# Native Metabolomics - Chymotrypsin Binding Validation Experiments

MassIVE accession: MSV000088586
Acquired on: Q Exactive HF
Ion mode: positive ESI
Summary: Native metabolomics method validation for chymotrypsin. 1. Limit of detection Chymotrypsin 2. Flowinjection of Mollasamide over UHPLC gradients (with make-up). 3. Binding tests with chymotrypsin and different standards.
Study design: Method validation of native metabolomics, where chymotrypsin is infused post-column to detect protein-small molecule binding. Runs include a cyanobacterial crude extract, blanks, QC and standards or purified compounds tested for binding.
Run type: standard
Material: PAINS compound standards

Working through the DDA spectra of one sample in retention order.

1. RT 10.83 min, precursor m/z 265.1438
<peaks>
93.070 ... 57 (C7H9+)
95.086 ... 68 (C7H11+)
123.081 ... 100 (C8H11O+)
145.101 ... 55 (C11H13+)
149.096 ... 59 (C10H13O+)
161.096 ... 65 (C11H13O+)
201.128 ... 74 (C14H17O+ loss of CH2O2 + H2O)
219.138 ... 87 (C14H19O2+ loss of CH2O2)
247.133 ... 66 (C15H19O3+ loss of H2O)
265.144 ... 87 (precursor)
</peaks>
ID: Ion formula C15H21O4+; adduct and structure open. Estimated probability 1.00.

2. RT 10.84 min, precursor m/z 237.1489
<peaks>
71.050 ... 49 (C4H7O+)
133.102 ... 55 (C10H13+)
145.101 ... 58 (C11H13+ loss of C3H8O3)
151.112 ... 100 (C10H15O+ loss of C4H6O2)
163.112 ... 74 (C11H15O+ loss of C3H6O2)
173.133 ... 65 (C13H17+ loss of CH2O2 + H2O)
181.123 ... 96
191.143 ... 72 (C13H19O+ loss of CH2O2)
219.138 ... 73 (C14H19O2+ loss of H2O)
237.149 ... 80 (precursor)
</peaks>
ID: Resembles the [M+H-H2O]+ spectrum of artemisinin (CC1CCC2C(C)C(=O)OC3OC4(C)CCC1C32OO4, m/z 265.1434); the precursor differs by -CO. That gives C14H21O3+. The link is tentative.

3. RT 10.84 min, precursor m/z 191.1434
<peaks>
93.071 ... 16 (C7H9+ loss of C6H10O)
105.070 ... 31 (C8H9+ loss of C5H10O)
107.086 ... 23 (C8H11+ loss of C5H8O)
131.086 ... 22 (C10H11+ loss of C3H8O)
133.102 ... 100 (C10H13+ loss of C3H6O)
135.081 ... 20 (C9H11O+ loss of C4H8)
145.102 ... 27 (C11H13+ loss of C2H6O)
173.097 ... 22
173.133 ... 18 (C13H17+ loss of H2O)
191.144 ... 46 (precursor)
</peaks>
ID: Ion formula C13H19O+; adduct and structure open. Estimated probability 1.00.

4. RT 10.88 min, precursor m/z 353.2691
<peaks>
67.055 ... 75 (C5H7+)
81.071 ... 100 (C6H9+)
93.071 ... 51 (C7H9+)
95.086 ... 61 (C7H11+)
107.086 ... 46 (C8H11+)
109.102 ... 59 (C8H13+)
121.102 ... 53 (C9H13+)
135.117 ... 48 (C10H15+)
149.133 ... 31 (C11H17+)
261.222 ... 97 (C18H29O+ loss of C3H8O3)
</peaks>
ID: [M+H]+ of MG 18:3, C21H36O4; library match, given at the level the spectrum supports. Double-bond position and branching are not determined. Belongs to monoacylglycerol.

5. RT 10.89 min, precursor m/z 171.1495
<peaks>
55.055 ... 9 (C4H7+)
70.942 ... 2
72.045 ... 87 (C3H6NO+ loss of C6H13N)
83.086 ... 25 (C6H11+ loss of C3H8N2O)
88.953 ... 4
89.072 ... 100 (C3H9N2O+ loss of C6H10)
147.966 ... 2
171.150 ... 93 (precursor)
</peaks>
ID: C9H19N2O+; most likely C9H18N2O as [M+H]+. No structure assigned. Estimated probability 0.90.
Ranked candidates for C9H18N2O [M+H]+: 24% 3-Cyclohexyl-1,1-dimethylurea, CN(C)C(=O)NC1CCCCC1 | 76% none of these

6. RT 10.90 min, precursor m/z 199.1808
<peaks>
72.045 ... 5 (C3H6NO+)
74.097 ... 100 (C4H12N+)
83.086 ... 6 (C6H11+)
100.076 ... 31 (C5H10NO+ loss of C6H13N)
116.972 ... 4
117.103 ... 3
175.986 ... 4
199.181 ... 28 (precursor)
</peaks>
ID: C11H23N2O+; most likely C11H22N2O as [M+H]+. No structure assigned. Class: Organic carbonic acids and derivatives. Estimated probability 0.95.
Ranked candidates for C11H22N2O [M+H]+: 20% 3-cyclohexyl-1,1-diethylurea, CCN(CC)C(=O)NC1CCCCC1 | 80% none of these

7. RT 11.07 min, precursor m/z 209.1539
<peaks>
71.050 ... 17 (C4H7O+)
81.071 ... 8 (C6H9+)
93.070 ... 4
95.086 ... 3
123.117 ... 8 (C9H15+ loss of C4H6O2)
133.102 ... 5 (C10H13+ loss of C3H8O2)
139.112 ... 23 (C9H15O+ loss of C4H6O)
151.112 ... 100 (C10H15O+ loss of C3H6O)
191.143 ... 5 (C13H19O+ loss of H2O)
209.154 ... 8 (precursor)
</peaks>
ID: Ion formula C13H21O2+; adduct and structure open. Estimated probability 1.00.

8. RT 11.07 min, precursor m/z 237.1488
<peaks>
71.050 ... 34 (C4H7O+)
133.101 ... 37 (C10H13+)
145.101 ... 35 (C11H13+ loss of C3H8O3)
151.112 ... 100 (C10H15O+ loss of C4H6O2)
163.112 ... 44 (C11H15O+ loss of C3H6O2)
173.133 ... 26 (C13H17+ loss of CH2O2 + H2O)
181.123 ... 23
191.143 ... 42 (C13H19O+ loss of CH2O2)
209.154 ... 56 (C13H21O2+ loss of CO)
219.138 ... 34 (C14H19O2+ loss of H2O)
</peaks>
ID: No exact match. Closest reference: Dihydroartemisinin, CC1CCC2C(C)C(O)OC3OC4(C)CCC1C32OO4 ([M+H-2H2O]+ 249.1485), shifted by -12.0000 (-C). Ion formula C14H21O3+. The scaffold is a hypothesis.

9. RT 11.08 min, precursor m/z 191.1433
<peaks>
105.070 ... 33 (C8H9+ loss of C5H10O)
107.086 ... 22 (C8H11+ loss of C5H8O)
109.102 ... 19 (C8H13+ loss of C5H6O)
131.086 ... 23 (C10H11+ loss of C3H8O)
133.102 ... 100 (C10H13+ loss of C3H6O)
135.081 ... 17 (C9H11O+ loss of C4H8)
145.101 ... 22 (C11H13+ loss of C2H6O)
149.096 ... 22 (C10H13O+ loss of C3H6)
173.133 ... 25 (C13H17+ loss of H2O)
191.143 ... 66 (precursor)
</peaks>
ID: Ion formula C13H19O+; adduct and structure open. Estimated probability 1.00.

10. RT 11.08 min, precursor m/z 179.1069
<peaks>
67.055 ... 33 (C5H7+)
81.071 ... 100 (C6H9+ loss of C5H6O2)
93.070 ... 32 (C7H9+ loss of C4H6O2)
105.070 ... 35 (C8H9+ loss of C3H6O2)
109.065 ... 32 (C7H9O+ loss of C4H6O)
109.102 ... 78 (C8H13+ loss of C3H2O2)
123.117 ... 47 (C9H15+ loss of C2O2)
133.102 ... 57 (C10H13+ loss of CH2O2)
151.112 ... 75 (C10H15O+ loss of CO)
179.107 ... 42 (precursor)
</peaks>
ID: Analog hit: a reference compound | CC1(C)C2CCC1(C(=O)O)C(=O)C2 | [M+H-H2O]+ | delta +14.0157 | +CH2. Ion formula C11H15O2+. Probably one more CH2 (methylated form or homolog); the site is not known. The link is tentative.

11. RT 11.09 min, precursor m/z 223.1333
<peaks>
93.070 ... 52 (C7H9+)
107.086 ... 51 (C8H11+)
109.102 ... 46 (C8H13+)
121.102 ... 53 (C9H13+)
149.096 ... 77 (C10H13O+ loss of C3H6O2)
149.133 ... 44 (C11H17+ loss of C2H2O3)
159.117 ... 61 (C12H15+ loss of CH2O2 + H2O)
177.128 ... 82 (C12H17O+ loss of CH2O2)
205.123 ... 42 (C13H17O2+ loss of H2O)
223.133 ... 100 (precursor)
</peaks>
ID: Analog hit: 1,2-Dihydro-alpha-santonin | CC1=C2C3OC(=O)C(C)C3CCC2(C)CCC1=O | [M+H]+ | delta -26.0157 | -C2H2. So [M+H]+ of C13H18O3. The formula is firmer than the structure.

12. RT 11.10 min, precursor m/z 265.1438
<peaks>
95.086 ... 37 (C7H11+)
121.065 ... 33 (C8H9O+)
123.081 ... 64 (C8H11O+)
145.102 ... 33 (C11H13+)
149.096 ... 37 (C10H13O+)
161.097 ... 47 (C11H13O+)
201.128 ... 46 (C14H17O+ loss of CH2O2 + H2O)
219.138 ... 65 (C14H19O2+ loss of CH2O2)
247.133 ... 47 (C15H19O3+ loss of H2O)
265.144 ... 100 (precursor)
</peaks>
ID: Ion formula C15H21O4+; adduct and structure open. Estimated probability 1.00.

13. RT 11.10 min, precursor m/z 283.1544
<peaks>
123.081 ... 52 (C8H11O+)
131.086 ... 50 (C10H11+)
145.102 ... 77 (C11H13+)
149.096 ... 48 (C10H13O+)
159.117 ... 46 (C12H15+)
173.097 ... 75 (C12H13O+)
177.128 ... 45 (C12H17O+)
201.128 ... 70 (C14H17O+ loss of CH6O4)
219.138 ... 100 (C14H19O2+ loss of CH2O2 + H2O)
247.133 ... 58 (C15H19O3+ loss of 2 H2O)
</peaks>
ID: C15H23O5+; most likely C15H22O5 as [M+H]+. No structure assigned. Estimated probability 1.00.
Ranked candidates for C15H22O5 [M+H]+: 16% artemisinin, CC1CCC2C(C)C(=O)OC3OC4(C)CCC1C32OO4 | 8% CC1CCC2C(C)C(=O)OC3C4CC1C23OOC4(C)O | 3% CC1C(=O)OC2OC3(C)CCC4(C)CCCC1C24OO3 | 73% none of these

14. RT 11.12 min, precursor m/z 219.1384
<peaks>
105.070 ... 24 (C8H9+)
123.081 ... 29 (C8H11O+ loss of C6H8O)
133.102 ... 35 (C10H13+ loss of C4H6O2)
145.102 ... 67 (C11H13+ loss of C3H6O2)
159.117 ... 25 (C12H15+ loss of C2H4O2)
161.096 ... 92 (C11H13O+ loss of C3H6O)
173.133 ... 40 (C13H17+ loss of CH2O2)
177.128 ... 24 (C12H17O+ loss of C2H2O)
201.128 ... 39 (C14H17O+ loss of H2O)
219.138 ... 100 (precursor)
</peaks>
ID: Ion formula C14H19O2+; adduct and structure open. Estimated probability 1.00.

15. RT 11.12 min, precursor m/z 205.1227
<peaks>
93.071 ... 35 (C7H9+)
107.086 ... 26 (C8H11+ loss of C5H6O2)
119.086 ... 23 (C9H11+ loss of C4H6O2)
123.081 ... 28 (C8H11O+ loss of C5H6O)
131.086 ... 63 (C10H11+ loss of C3H6O2)
149.133 ... 32 (C11H17+ loss of C2O2)
159.117 ... 88 (C12H15+ loss of CH2O2)
177.128 ... 47 (C12H17O+ loss of CO)
187.112 ... 23 (C13H15O+ loss of H2O)
205.123 ... 100 (precursor)
</peaks>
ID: Ion formula C13H17O2+; adduct and structure open. Estimated probability 0.99. May be an in-source fragment of 11.

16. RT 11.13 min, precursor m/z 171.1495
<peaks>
55.055 ... 9 (C4H7+)
72.045 ... 90 (C3H6NO+ loss of C6H13N)
83.086 ... 28 (C6H11+ loss of C3H8N2O)
88.953 ... 3
89.072 ... 100 (C3H9N2O+ loss of C6H10)
143.086 ... 2
148.977 ... 2
171.150 ... 94 (precursor)
</peaks>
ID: C9H19N2O+; most likely C9H18N2O as [M+H]+. No structure assigned. Estimated probability 0.90.
Ranked candidates for C9H18N2O [M+H]+: 24% 3-Cyclohexyl-1,1-dimethylurea, CN(C)C(=O)NC1CCCCC1 | 76% none of these

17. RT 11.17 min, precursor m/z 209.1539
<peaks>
71.050 ... 18 (C4H7O+)
81.071 ... 8 (C6H9+)
93.071 ... 4
95.086 ... 3
123.117 ... 9 (C9H15+ loss of C4H6O2)
133.102 ... 6 (C10H13+ loss of C3H8O2)
139.112 ... 23 (C9H15O+ loss of C4H6O)
151.112 ... 100 (C10H15O+ loss of C3H6O)
191.143 ... 6 (C13H19O+ loss of H2O)
209.154 ... 8 (precursor)
</peaks>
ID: Ion formula C13H21O2+; adduct and structure open. Estimated probability 1.00.

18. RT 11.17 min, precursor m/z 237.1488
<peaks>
71.050 ... 36 (C4H7O+)
133.102 ... 38 (C10H13+)
145.101 ... 37 (C11H13+ loss of C3H8O3)
151.112 ... 100 (C10H15O+ loss of C4H6O2)
163.112 ... 46 (C11H15O+ loss of C3H6O2)
173.133 ... 28 (C13H17+ loss of CH2O2 + H2O)
181.123 ... 25
191.143 ... 49 (C13H19O+ loss of CH2O2)
209.154 ... 63 (C13H21O2+ loss of CO)
219.138 ... 36 (C14H19O2+ loss of H2O)
</peaks>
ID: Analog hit: Dihydroartemisinin | CC1CCC2C(C)C(O)OC3OC4(C)CCC1C32OO4 | [M+H-2H2O]+ | delta -12.0000 | -C. Ion formula C14H21O3+. The scaffold is a hypothesis.

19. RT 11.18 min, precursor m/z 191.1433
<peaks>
93.070 ... 18 (C7H9+ loss of C6H10O)
105.070 ... 33 (C8H9+ loss of C5H10O)
107.086 ... 27 (C8H11+ loss of C5H8O)
131.086 ... 22 (C10H11+ loss of C3H8O)
133.101 ... 100 (C10H13+ loss of C3H6O)
135.081 ... 18 (C9H11O+ loss of C4H8)
145.102 ... 22 (C11H13+ loss of C2H6O)
149.096 ... 22 (C10H13O+ loss of C3H6)
173.133 ... 24 (C13H17+ loss of H2O)
191.143 ... 79 (precursor)
</peaks>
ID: Ion formula C13H19O+; adduct and structure open. Estimated probability 1.00.

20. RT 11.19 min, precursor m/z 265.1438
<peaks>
95.086 ... 38 (C7H11+)
123.081 ... 65 (C8H11O+)
145.102 ... 35 (C11H13+)
149.096 ... 39 (C10H13O+)
161.096 ... 51 (C11H13O+)
191.107 ... 35 (C12H15O2+ loss of C3H6O2)
201.128 ... 50 (C14H17O+ loss of CH2O2 + H2O)
219.138 ... 76 (C14H19O2+ loss of CH2O2)
247.133 ... 53 (C15H19O3+ loss of H2O)
265.144 ... 100 (precursor)
</peaks>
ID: Ion formula C15H21O4+; adduct and structure open. Estimated probability 1.00.

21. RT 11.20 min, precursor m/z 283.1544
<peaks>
95.086 ... 40 (C7H11+)
123.081 ... 43 (C8H11O+)
131.086 ... 45 (C10H11+)
145.101 ... 63 (C11H13+)
159.117 ... 45 (C12H15+)
173.097 ... 61 (C12H13O+)
177.128 ... 47 (C12H17O+)
201.128 ... 58 (C14H17O+ loss of CH6O4)
219.138 ... 100 (C14H19O2+ loss of CH2O2 + H2O)
247.133 ... 46 (C15H19O3+ loss of 2 H2O)
</peaks>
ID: C15H23O5+; most likely C15H22O5 as [M+H]+. No structure assigned. Estimated probability 1.00.
Ranked candidates for C15H22O5 [M+H]+: 16% artemisinin, CC1CCC2C(C)C(=O)OC3OC4(C)CCC1C32OO4 | 8% CC1CCC2C(C)C(=O)OC3C4CC1C23OOC4(C)O | 3% CC1C(=O)OC2OC3(C)CCC4(C)CCCC1C24OO3 | 73% none of these

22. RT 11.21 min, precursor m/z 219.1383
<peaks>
57.071 ... 31 (C4H9+)
89.060 ... 39
123.081 ... 29 (C8H11O+ loss of C6H8O)
131.086 ... 31 (C10H11+ loss of C4H8O2)
133.102 ... 41 (C10H13+ loss of C4H6O2)
145.102 ... 77 (C11H13+ loss of C3H6O2)
161.096 ... 95 (C11H13O+ loss of C3H6O)
173.133 ... 44 (C13H17+ loss of CH2O2)
201.128 ... 38 (C14H17O+ loss of H2O)
219.139 ... 100 (precursor)
</peaks>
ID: Ion formula C14H19O2+; adduct and structure open. Estimated probability 1.00.

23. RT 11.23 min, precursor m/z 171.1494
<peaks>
55.055 ... 8 (C4H7+)
72.045 ... 79 (C3H6NO+ loss of C6H13N)
83.086 ... 25 (C6H11+ loss of C3H8N2O)
88.953 ... 3
89.072 ... 100 (C3H9N2O+ loss of C6H10)
165.977 ... 2
171.150 ... 88 (precursor)
</peaks>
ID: C9H19N2O+; most likely C9H18N2O as [M+H]+. No structure assigned. Estimated probability 0.91.
Ranked candidates for C9H18N2O [M+H]+: 24% 3-Cyclohexyl-1,1-dimethylurea, CN(C)C(=O)NC1CCCCC1 | 76% none of these

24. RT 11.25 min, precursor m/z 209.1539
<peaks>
71.050 ... 18 (C4H7O+)
81.071 ... 7 (C6H9+)
93.071 ... 4
95.086 ... 3
123.117 ... 8 (C9H15+ loss of C4H6O2)
133.102 ... 6 (C10H13+ loss of C3H8O2)
139.112 ... 23 (C9H15O+ loss of C4H6O)
151.112 ... 100 (C10H15O+ loss of C3H6O)
191.143 ... 5 (C13H19O+ loss of H2O)
209.154 ... 8 (precursor)
</peaks>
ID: Ion formula C13H21O2+; adduct and structure open. Estimated probability 1.00.

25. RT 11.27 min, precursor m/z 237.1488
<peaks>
71.050 ... 39 (C4H7O+)
133.102 ... 37 (C10H13+)
145.101 ... 34 (C11H13+ loss of C3H8O3)
151.112 ... 100 (C10H15O+ loss of C4H6O2)
163.112 ... 53 (C11H15O+ loss of C3H6O2)
173.133 ... 29 (C13H17+ loss of CH2O2 + H2O)
191.143 ... 48 (C13H19O+ loss of CH2O2)
209.154 ... 62 (C13H21O2+ loss of CO)
219.138 ... 37 (C14H19O2+ loss of H2O)
237.149 ... 30 (precursor)
</peaks>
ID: Level 3: related to the [M+H-H2O]+ ion of artemisinin, CC1CCC2C(C)C(=O)OC3OC4(C)CCC1C32OO4, with -CO (-27.9949 Da). Ion formula C14H21O3+. The link is tentative.

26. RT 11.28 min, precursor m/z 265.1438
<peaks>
95.086 ... 44 (C7H11+)
121.065 ... 41 (C8H9O+)
123.081 ... 67 (C8H11O+)
149.096 ... 39 (C10H13O+)
161.097 ... 47 (C11H13O+)
191.107 ... 46 (C12H15O2+ loss of C3H6O2)
201.128 ... 50 (C14H17O+ loss of CH2O2 + H2O)
219.138 ... 81 (C14H19O2+ loss of CH2O2)
247.133 ... 57 (C15H19O3+ loss of H2O)
265.144 ... 100 (precursor)
</peaks>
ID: Ion formula C15H21O4+; adduct and structure open. Estimated probability 1.00.
Ranked candidates for C15H22O5 [M+H-H2O]+: 16% artemisinin, CC1CCC2C(C)C(=O)OC3OC4(C)CCC1C32OO4 | 84% none of these

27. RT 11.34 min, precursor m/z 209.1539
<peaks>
71.050 ... 19 (C4H7O+)
81.071 ... 7 (C6H9+)
93.071 ... 5 (C7H9+)
95.086 ... 3
123.117 ... 9 (C9H15+ loss of C4H6O2)
133.102 ... 6 (C10H13+ loss of C3H8O2)
139.112 ... 23 (C9H15O+ loss of C4H6O)
151.112 ... 100 (C10H15O+ loss of C3H6O)
191.143 ... 7 (C13H19O+ loss of H2O)
209.154 ... 9 (precursor)
</peaks>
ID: Ion formula C13H21O2+; adduct and structure open. Estimated probability 1.00.

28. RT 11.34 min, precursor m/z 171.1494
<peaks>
55.055 ... 8 (C4H7+)
72.045 ... 89 (C3H6NO+ loss of C6H13N)
83.086 ... 25 (C6H11+ loss of C3H8N2O)
88.953 ... 2
89.072 ... 100 (C3H9N2O+ loss of C6H10)
171.150 ... 94 (precursor)
</peaks>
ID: C9H19N2O+; most likely C9H18N2O as [M+H]+. No structure assigned. Estimated probability 0.90.
Ranked candidates for C9H18N2O [M+H]+: 24% 3-Cyclohexyl-1,1-dimethylurea, CN(C)C(=O)NC1CCCCC1 | 76% none of these

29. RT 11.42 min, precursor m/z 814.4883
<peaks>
70.066 ... 47 (C4H8N+)
100.113 ... 76 (C6H14N+)
134.097 ... 66 (C9H12N+)
162.092 ... 100 (C10H12NO+)
169.097 ... 38 (C8H13N2O2+)
190.086 ... 81 (C11H12NO2+)
247.181 ... 17 (C15H23N2O+)
259.144 ... 24 (C15H19N2O2+)
275.176 ... 23 (C16H23N2O2+)
372.229 ... 30
</peaks>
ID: C45H64N7O7+; most likely C45H63N7O7 as [M+H]+. No structure assigned. Class: Carboxylic acids and derivatives. Estimated probability 0.96.
Ranked candidates for C45H63N7O7 [M+H]+: 12% Lingaoamide, CCC(C)C1NC(=O)C(Cc2ccccc2)N(C)C(=O)C2CCCN2C(=O)C(C)NC(=O)C2CCCN2C(=O)C(Cc2ccccc2)NC(=O)C(CC(C)C)N(C)C1=O | 6% CC(C)CC1NC(=O)C(Cc2ccccc2)N(C)C(=O)C2CCCN2C(=O)C(C)NC(=O)C2CCCN2C(=O)C(Cc2ccccc2)NC(=O)C(CC(C)C)N(C)C1=O (in silico) | 82% none of these

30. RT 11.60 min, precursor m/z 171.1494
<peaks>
55.055 ... 8 (C4H7+)
72.045 ... 90 (C3H6NO+ loss of C6H13N)
83.086 ... 24 (C6H11+ loss of C3H8N2O)
89.072 ... 100 (C3H9N2O+ loss of C6H10)
171.150 ... 94 (precursor)
</peaks>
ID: C9H19N2O+; most likely C9H18N2O as [M+H]+. No structure assigned. Estimated probability 0.90.
Ranked candidates for C9H18N2O [M+H]+: 24% 3-Cyclohexyl-1,1-dimethylurea, CN(C)C(=O)NC1CCCCC1 | 76% none of these

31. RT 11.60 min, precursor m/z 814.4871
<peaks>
70.066 ... 44 (C4H8N+)
100.113 ... 75 (C6H14N+)
134.097 ... 63 (C9H12N+)
162.092 ... 100 (C10H12NO+)
169.097 ... 36 (C8H13N2O2+)
190.087 ... 83 (C11H12NO2+)
259.145 ... 28 (C15H19N2O2+)
275.176 ... 27 (C16H23N2O2+)
372.229 ... 33 (C21H30N3O3+)
427.235 ... 17
</peaks>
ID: C45H64N7O7+; most likely C45H63N7O7 as [M+H]+. No structure assigned. Class: Carboxylic acids and derivatives. Estimated probability 0.96.
Ranked candidates for C45H63N7O7 [M+H]+: 12% Lingaoamide, CCC(C)C1NC(=O)C(Cc2ccccc2)N(C)C(=O)C2CCCN2C(=O)C(C)NC(=O)C2CCCN2C(=O)C(Cc2ccccc2)NC(=O)C(CC(C)C)N(C)C1=O | 6% CC(C)CC1NC(=O)C(Cc2ccccc2)N(C)C(=O)C2CCCN2C(=O)C(C)NC(=O)C2CCCN2C(=O)C(Cc2ccccc2)NC(=O)C(CC(C)C)N(C)C1=O (in silico) | 82% none of these

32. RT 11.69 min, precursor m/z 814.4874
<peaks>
70.066 ... 48 (C4H8N+)
100.113 ... 75 (C6H14N+)
134.097 ... 65 (C9H12N+)
162.092 ... 100 (C10H12NO+)
169.098 ... 38 (C8H13N2O2+)
190.087 ... 75 (C11H12NO2+)
247.181 ... 16 (C15H23N2O+)
259.145 ... 25 (C15H19N2O2+)
275.176 ... 24 (C16H23N2O2+)
372.229 ... 25 (C21H30N3O3+)
</peaks>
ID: C45H64N7O7+; most likely C45H63N7O7 as [M+H]+. No structure assigned. Estimated probability 0.97.
Ranked candidates for C45H63N7O7 [M+H]+: 12% Lingaoamide, CCC(C)C1NC(=O)C(Cc2ccccc2)N(C)C(=O)C2CCCN2C(=O)C(C)NC(=O)C2CCCN2C(=O)C(Cc2ccccc2)NC(=O)C(CC(C)C)N(C)C1=O | 6% CC(C)CC1NC(=O)C(Cc2ccccc2)N(C)C(=O)C2CCCN2C(=O)C(C)NC(=O)C2CCCN2C(=O)C(Cc2ccccc2)NC(=O)C(CC(C)C)N(C)C1=O (in silico) | 82% none of these

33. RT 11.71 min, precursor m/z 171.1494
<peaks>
55.055 ... 7 (C4H7+)
72.045 ... 85 (C3H6NO+ loss of C6H13N)
83.086 ... 24 (C6H11+ loss of C3H8N2O)
89.072 ... 100 (C3H9N2O+ loss of C6H10)
171.150 ... 87 (precursor)
</peaks>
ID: C9H19N2O+; most likely C9H18N2O as [M+H]+. No structure assigned. Estimated probability 0.91.
Ranked candidates for C9H18N2O [M+H]+: 24% 3-Cyclohexyl-1,1-dimethylurea, CN(C)C(=O)NC1CCCCC1 | 76% none of these

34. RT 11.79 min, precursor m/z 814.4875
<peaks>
59.050 ... 26 (C3H7O+)
70.066 ... 48 (C4H8N+)
100.113 ... 77 (C6H14N+)
134.097 ... 62 (C9H12N+)
162.092 ... 100 (C10H12NO+)
169.098 ... 37 (C8H13N2O2+)
190.087 ... 89 (C11H12NO2+)
259.144 ... 24 (C15H19N2O2+)
275.176 ... 28 (C16H23N2O2+)
372.229 ... 30 (C21H30N3O3+)
</peaks>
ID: C45H64N7O7+; most likely C45H63N7O7 as [M+H]+. No structure assigned. Class: Carboxylic acids and derivatives. Estimated probability 0.97.
Ranked candidates for C45H63N7O7 [M+H]+: 12% Lingaoamide, CCC(C)C1NC(=O)C(Cc2ccccc2)N(C)C(=O)C2CCCN2C(=O)C(C)NC(=O)C2CCCN2C(=O)C(Cc2ccccc2)NC(=O)C(CC(C)C)N(C)C1=O | 6% CC(C)CC1NC(=O)C(Cc2ccccc2)N(C)C(=O)C2CCCN2C(=O)C(C)NC(=O)C2CCCN2C(=O)C(Cc2ccccc2)NC(=O)C(CC(C)C)N(C)C1=O (in silico) | 82% none of these

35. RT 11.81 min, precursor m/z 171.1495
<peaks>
55.055 ... 7 (C4H7+)
72.045 ... 85 (C3H6NO+ loss of C6H13N)
83.086 ... 23 (C6H11+ loss of C3H8N2O)
89.072 ... 100 (C3H9N2O+ loss of C6H10)
100.113 ... 2
171.150 ... 83 (precursor)
</peaks>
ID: C9H19N2O+; most likely C9H18N2O as [M+H]+. No structure assigned. Estimated probability 0.91.
Ranked candidates for C9H18N2O [M+H]+: 24% 3-Cyclohexyl-1,1-dimethylurea, CN(C)C(=O)NC1CCCCC1 | 76% none of these

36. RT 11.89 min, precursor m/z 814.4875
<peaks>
59.050 ... 46 (C3H7O+)
70.066 ... 48 (C4H8N+)
100.113 ... 76 (C6H14N+)
134.097 ... 65 (C9H12N+)
162.092 ... 100 (C10H12NO+)
169.097 ... 42 (C8H13N2O2+)
190.087 ... 83 (C11H12NO2+)
259.144 ... 28 (C13H17N5O+•)
275.176 ... 24 (C16H23N2O2+)
372.229 ... 37 (C21H30N3O3+)
</peaks>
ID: C45H64N7O7+; most likely C45H63N7O7 as [M+H]+. No structure assigned. Estimated probability 0.97.
Ranked candidates for C45H63N7O7 [M+H]+: 12% Lingaoamide, CCC(C)C1NC(=O)C(Cc2ccccc2)N(C)C(=O)C2CCCN2C(=O)C(C)NC(=O)C2CCCN2C(=O)C(Cc2ccccc2)NC(=O)C(CC(C)C)N(C)C1=O | 6% CC(C)CC1NC(=O)C(Cc2ccccc2)N(C)C(=O)C2CCCN2C(=O)C(C)NC(=O)C2CCCN2C(=O)C(Cc2ccccc2)NC(=O)C(CC(C)C)N(C)C1=O (in silico) | 82% none of these

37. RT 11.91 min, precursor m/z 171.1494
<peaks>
55.055 ... 7 (C4H7+)
72.045 ... 82 (C3H6NO+ loss of C6H13N)
83.086 ... 23 (C6H11+ loss of C3H8N2O)
89.072 ... 100 (C3H9N2O+ loss of C6H10)
171.150 ... 92 (precursor)
</peaks>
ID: C9H19N2O+; most likely C9H18N2O as [M+H]+. No structure assigned. Estimated probability 0.91.
Ranked candidates for C9H18N2O [M+H]+: 24% 3-Cyclohexyl-1,1-dimethylurea, CN(C)C(=O)NC1CCCCC1 | 76% none of these

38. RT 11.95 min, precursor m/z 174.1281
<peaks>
118.066 ... 9 (C8H8N+ loss of C4H8)
132.081 ... 23 (C9H10N+ loss of C3H6)
134.097 ... 3
144.081 ... 3 (C10H10N+ loss of C2H6)
145.089 ... 6 (C10H11N+•)
146.097 ... 19
158.097 ... 2 (C11H12N+ loss of CH4)
159.105 ... 6 (C11H13N+•)
169.035 ... 2
174.128 ... 100 (precursor)
</peaks>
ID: Formula C12H15N, ion [M+H]+. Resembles 2,2,4-Trimethyl-1,2-dihydroquinoline (C1(C)(C)C=C(C)c2ccccc2N1) but not peak for peak; possibly an isomer.
